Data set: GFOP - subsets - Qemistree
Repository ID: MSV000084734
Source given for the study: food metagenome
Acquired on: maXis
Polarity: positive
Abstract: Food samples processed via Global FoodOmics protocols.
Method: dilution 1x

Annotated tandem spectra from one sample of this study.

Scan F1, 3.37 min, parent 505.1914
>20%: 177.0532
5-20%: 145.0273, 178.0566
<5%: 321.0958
Ion C22H33O13+, likely [M+H]+ of C22H32O13; structure open.
Peak assignments: 145.0273 C9H5O2+; 177.0532 C10H9O3+
Candidates for C22H32O13 [M+H]+, with the chance of each: COc1cc(C=CC(=O)OCC2OC(OCC(O)C(O)C(O)C(C)O)C(O)C(O)C2O)ccc1O (in silico): 0.20; none of these: 0.80

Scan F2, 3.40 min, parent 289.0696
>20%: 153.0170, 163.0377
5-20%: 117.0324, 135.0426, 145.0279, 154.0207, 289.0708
[M+H]+ of Eriodictyol (C15H12O6); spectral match. O=C1CC(c2ccc(O)c(O)c2)Oc2cc(O)cc(O)c21 Ambiguous: O=C1c2cc(O)cc(O)c2OCC1c1ccc(O)c(O)c1 fits too. Compound class: Flavonoids.
Peak assignments: 117.0324 C8H5O+; 135.0426 C8H7O2+; 145.0279 C9H5O2+; 153.0170 C7H5O4+; 163.0377 C9H7O3+; 289.0708 precursor

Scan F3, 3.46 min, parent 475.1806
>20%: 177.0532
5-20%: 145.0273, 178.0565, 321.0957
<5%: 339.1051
Ion C21H31O12+, likely [M+H]+ of C21H30O12; structure open. Class: Fatty Acyls.
Peak assignments: 145.0273 C9H5O2+; 177.0532 C10H9O3+; 339.1051 C16H19O8+

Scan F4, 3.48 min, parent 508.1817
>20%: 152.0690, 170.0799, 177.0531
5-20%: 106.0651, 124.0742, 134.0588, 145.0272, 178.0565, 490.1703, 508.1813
Ion C24H30NO11+, likely [M+H]+ of C24H29NO11; structure open.
Peak assignments: 106.0651 C7H8N+; 124.0742 C7H10NO+; 134.0588 C8H8NO+; 145.0272 C9H5O2+; 152.0690 C8H10NO2+; 170.0799 C8H12NO3+; 177.0531 C10H9O3+; 490.1703 C24H28NO10+ loss of H2O; 508.1813 precursor
Candidates for C24H29NO11 [M+H]+, with the chance of each: COc1cc(C=CC(=O)OCC2OC(OCc3cnc(C)c(O)c3CO)C(O)C(O)C2O)ccc1O (in silico): 0.17; none of these: 0.83

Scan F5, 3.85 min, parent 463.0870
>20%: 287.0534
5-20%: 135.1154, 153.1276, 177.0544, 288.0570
Ion formula C21H19O12+; adduct and structure open. Class: Flavonoids.
Peak assignments: 177.0544 C10H9O3+; 287.0534 C15H11O6+
Candidates, with the chance of each: O=C(O)C1OC(Oc2cc3c(O)cc(O)cc3[o+]c2-c2ccc(O)c(O)c2)C(O)C(O)C1O as [M]+: 0.10; O=C(O)C1OC(Oc2cc(O)c3cc(O)c(-c4ccc(O)c(O)c4)[o+]c3c2)C(O)C(O)C1O as [M]+: 0.05; Luteolin 7-glucuronide, O=C(O)C1OC(Oc2cc(O)c3c(=O)cc(-c4ccc(O)c(O)c4)oc3c2)C(O)C(O)C1O as [M+H]+: 0.04; none of these: 0.81

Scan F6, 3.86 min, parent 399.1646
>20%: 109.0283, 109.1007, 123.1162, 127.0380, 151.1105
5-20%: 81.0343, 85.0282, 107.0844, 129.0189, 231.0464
Ion formula C19H27O9+; adduct and structure open.
Peak assignments: 81.0343 C5H5O+; 85.0282 C4H5O2+; 107.0844 C8H11+; 109.0283 C6H5O2+; 109.1007 C8H13+; 123.1162 C9H15+; 127.0380 C6H7O3+; 151.1105 C10H15O+; 231.0464 C9H11O7+

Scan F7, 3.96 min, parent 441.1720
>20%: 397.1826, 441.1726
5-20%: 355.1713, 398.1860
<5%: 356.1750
Ion C19H30NaO10+, likely [M+Na]+ of C19H30O10; structure open.
Peak assignments: 355.1713 C16H28NaO7+ loss of C3H2O3; 397.1826 C18H30NaO8+ loss of CO2; 441.1726 precursor

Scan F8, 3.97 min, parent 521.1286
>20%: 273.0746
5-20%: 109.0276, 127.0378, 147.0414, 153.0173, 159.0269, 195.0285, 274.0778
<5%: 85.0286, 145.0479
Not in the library, but it fragments like Luteolin 7-O-(6''-malonylglucoside) (O=C(O)CC(=O)OCC1OC(Oc2cc(O)c3c(=O)cc(-c4ccc(O)c(O)c4)oc3c2)C(O)C(O)C1O) offset by -13.9793 = +H2 -O. Likely C24H24O13, observed as [M+H]+. Likely change: a carbonyl reduced to CH2. The formula is firmer than the structure.
Peak assignments: 85.0286 C4H5O2+; 109.0276 C6H5O2+; 127.0378 C6H7O3+; 145.0479 C6H9O4+; 159.0269 C6H7O5+; 273.0746 C15H13O5+
